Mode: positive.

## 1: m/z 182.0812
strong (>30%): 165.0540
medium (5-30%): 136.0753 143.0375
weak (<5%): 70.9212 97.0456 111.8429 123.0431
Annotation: Ion C9H12NO3+, likely [M+H]+ of C9H11NO3; structure open. Retention 64 s.
Annotated peaks: 136.0753: C8H10NO+ | 165.0540: C9H9O3+
Possible structures for C9H11NO3 [M+H]+ (probability): 2-[(2-hydroxyphenyl)methylamino]acetic acid, O=C(O)CNCc1ccccc1O (0.36) | Tyrosine, NC(Cc1ccc(O)cc1)C(=O)O (0.16) | not listed (0.48)

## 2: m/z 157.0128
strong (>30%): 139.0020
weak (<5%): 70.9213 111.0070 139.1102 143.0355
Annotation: Composition C6H5O5+; not identified further. Retention 83 s.

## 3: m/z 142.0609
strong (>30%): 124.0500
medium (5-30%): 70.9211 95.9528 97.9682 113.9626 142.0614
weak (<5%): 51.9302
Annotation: Ion C5H8N3O2+, likely [M+H]+ of C5H7N3O2; structure open. Retention 97 s.
Annotated peaks: 124.0500: C5H6N3O+ | 142.0614: C5H8N3O2+ (precursor)
Possible structures for C5H7N3O2 [M+H]+ (probability): 5-Hydroxymethylcytosine, Nc1[nH]c(=O)ncc1CO (0.14) | not listed (0.86)

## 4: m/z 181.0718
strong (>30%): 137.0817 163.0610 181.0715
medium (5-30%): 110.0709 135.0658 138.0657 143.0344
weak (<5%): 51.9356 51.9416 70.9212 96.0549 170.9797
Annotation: Neutral formula C7H8N4O2 ([M+H]+); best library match Theobromine, SMILES Cn1cnc2c1c(O)nc(=O)n2C. Retention 170 s.
Annotated peaks: 96.0549: C4H6N3+ | 110.0709: C5H8N3+ | 135.0658: C6H7N4+ | 137.0817: C6H9N4+ | 138.0657: C6H8N3O+ | 163.0610: C7H7N4O+ | 181.0715: C7H9N4O2+ (precursor)

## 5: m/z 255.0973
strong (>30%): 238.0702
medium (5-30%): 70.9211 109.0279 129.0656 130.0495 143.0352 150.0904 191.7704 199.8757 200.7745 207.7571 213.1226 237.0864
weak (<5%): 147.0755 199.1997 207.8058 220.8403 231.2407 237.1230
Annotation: Composition C11H15N2O5+; not identified further. Retention 185 s.
Annotated peaks: 109.0279: C6H5O2+ | 129.0656: C5H9N2O2+ | 130.0495: C5H8NO3+ | 147.0755: C5H11N2O3+ | 150.0904: C9H12NO+ | 237.0864: C11H13N2O4+ | 238.0702: C11H12NO5+

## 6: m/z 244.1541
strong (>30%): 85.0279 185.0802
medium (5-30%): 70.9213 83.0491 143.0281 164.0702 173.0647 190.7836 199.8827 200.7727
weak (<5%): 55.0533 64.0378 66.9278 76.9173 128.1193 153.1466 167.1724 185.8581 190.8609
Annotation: Composition C12H22NO4+; not identified further. Retention 252 s.
Annotated peaks: 83.0491: C5H7O+ | 85.0279: C4H5O2+ | 164.0702: C9H10NO2+ | 185.0802: C9H13O4+

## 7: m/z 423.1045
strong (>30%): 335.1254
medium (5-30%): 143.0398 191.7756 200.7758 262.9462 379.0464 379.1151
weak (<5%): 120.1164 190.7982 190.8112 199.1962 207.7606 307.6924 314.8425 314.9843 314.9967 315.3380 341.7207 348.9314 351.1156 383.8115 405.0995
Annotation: Composition C21H20NaO8+; not identified further. Retention 286 s.
Annotated peaks: 335.1254: C19H20NaO4+ | 379.1151: C20H20NaO6+

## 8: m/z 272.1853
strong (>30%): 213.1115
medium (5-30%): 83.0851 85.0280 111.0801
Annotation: Composition C14H26NO4+; not identified further. Likely class: Fatty Acyls. Retention 335 s.
Annotated peaks: 83.0851: C6H11+ | 85.0280: C4H5O2+ | 111.0801: C7H11O+ | 213.1115: C11H17O4+

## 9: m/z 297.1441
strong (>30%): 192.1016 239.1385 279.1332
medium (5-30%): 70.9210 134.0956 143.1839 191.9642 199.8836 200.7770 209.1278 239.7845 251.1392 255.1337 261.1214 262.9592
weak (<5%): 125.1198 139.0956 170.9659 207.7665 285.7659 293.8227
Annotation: Ion C14H21N2O5+, likely [M+H]+ of C14H20N2O5; structure open. Retention 337 s.
Annotated peaks: 134.0956: C9H12N+ | 192.1016: C11H14NO2+ | 209.1278: C11H17N2O2+ | 239.1385: C12H19N2O3+ | 251.1392: C13H19N2O3+ | 255.1337: C12H19N2O4+ | 279.1332: C14H19N2O4+

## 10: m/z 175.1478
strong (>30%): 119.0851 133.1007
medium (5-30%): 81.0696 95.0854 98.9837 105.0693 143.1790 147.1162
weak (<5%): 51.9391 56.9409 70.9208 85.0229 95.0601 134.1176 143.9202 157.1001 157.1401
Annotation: Composition C13H19+; not identified further. Retention 393 s.
Annotated peaks: 81.0696: C6H9+ | 95.0854: C7H11+ | 105.0693: C8H9+ | 119.0851: C9H11+ | 133.1007: C10H13+ | 147.1162: C11H15+
Possible structures for C13H20O [M+H-H2O]+ (probability): 2,5,5-trimethyl-1,3,6,7-tetrahydronaphthalen-2-ol, CC1(O)CC=C2C(=CCCC2(C)C)C1 (0.12) | CC1=CC2=CC(O)CC(C)(C)C2CC1 (in silico) (0.03) | not listed (0.85)

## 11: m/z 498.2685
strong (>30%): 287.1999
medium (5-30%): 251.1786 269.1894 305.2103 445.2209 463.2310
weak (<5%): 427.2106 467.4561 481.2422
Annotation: Ion C25H40NO9+, likely [M+NH4]+ of C25H36O9; structure open. Retention 460 s.
Annotated peaks: 251.1786: C19H23+ | 269.1894: C19H25O+ | 287.1999: C19H27O2+ | 305.2103: C19H29O3+ | 445.2209: C25H33O7+ | 463.2310: C25H35O8+
Possible structures for C25H36O9 [M+NH4]+ (probability): 11-Oxo-androsterone glucuronide, CC12CC(=O)C3C(CCC4CC(OC5OC(C(=O)O)C(O)C(O)C5O)CCC43C)C1CCC2=O (0.31) | not listed (0.69)

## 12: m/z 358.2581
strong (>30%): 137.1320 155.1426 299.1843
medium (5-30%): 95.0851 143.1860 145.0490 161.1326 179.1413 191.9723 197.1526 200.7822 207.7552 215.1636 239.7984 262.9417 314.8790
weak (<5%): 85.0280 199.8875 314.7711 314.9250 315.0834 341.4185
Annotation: Composition C19H36NO5+; not identified further. Retention 487 s.
Annotated peaks: 85.0280: C4H5O2+ | 95.0851: C7H11+ | 137.1320: C10H17+ | 145.0490: C6H9O4+ | 155.1426: C10H19O+ | 161.1326: C12H17+ | 197.1526: C12H21O2+ | 215.1636: C12H23O3+ | 299.1843: C16H27O5+

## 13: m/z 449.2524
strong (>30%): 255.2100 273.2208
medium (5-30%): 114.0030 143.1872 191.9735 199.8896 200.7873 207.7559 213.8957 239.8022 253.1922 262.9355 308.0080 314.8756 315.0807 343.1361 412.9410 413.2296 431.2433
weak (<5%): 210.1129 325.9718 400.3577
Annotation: Composition C25H37O7+; not identified further. Retention 524 s.
Annotated peaks: 255.2100: C19H27+ | 273.2208: C19H29O+ | 431.2433: C25H35O6+

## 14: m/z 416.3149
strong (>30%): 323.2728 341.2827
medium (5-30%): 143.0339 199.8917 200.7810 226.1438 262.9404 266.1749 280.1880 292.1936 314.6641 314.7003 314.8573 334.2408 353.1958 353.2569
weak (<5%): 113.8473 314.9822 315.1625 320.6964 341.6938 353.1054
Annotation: Composition C26H42NO3+; not identified further. Retention 563 s.
Annotated peaks: 226.1438: C12H20NO3+ | 266.1749: C15H24NO3+ | 323.2728: C24H35+ | 341.2827: C24H37O+

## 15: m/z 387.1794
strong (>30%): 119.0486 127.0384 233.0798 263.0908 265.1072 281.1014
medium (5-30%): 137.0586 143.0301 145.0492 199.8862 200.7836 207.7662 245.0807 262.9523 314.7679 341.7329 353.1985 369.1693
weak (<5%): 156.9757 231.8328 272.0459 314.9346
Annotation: Tentative composition C22H27O6+. Retention 571 s.
Annotated peaks: 119.0486: C8H7O+ | 127.0384: C6H7O3+ | 137.0586: C8H9O2+ | 145.0492: C6H9O4+ | 233.0798: C13H13O4+ | 245.0807: C14H13O4+ | 263.0908: C14H15O5+ | 265.1072: C14H17O5+ | 281.1014: C14H17O6+ | 369.1693: C22H25O5+

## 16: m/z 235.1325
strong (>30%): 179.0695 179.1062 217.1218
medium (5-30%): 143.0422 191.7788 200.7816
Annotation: Composition C14H19O3+; not identified further. Retention 596 s.
Annotated peaks: 179.0695: C10H11O3+ | 179.1062: C11H15O2+ | 217.1218: C14H17O2+

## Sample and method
Source: Homo sapiens
Mass spectrometer: LTQ Orbitrap
This injection: time: 120 min; method: positive ionization, DDA, LTQ Orbitrap; material: urine; treatment: bilberry (Vaccinium myrtillus) supplement
Data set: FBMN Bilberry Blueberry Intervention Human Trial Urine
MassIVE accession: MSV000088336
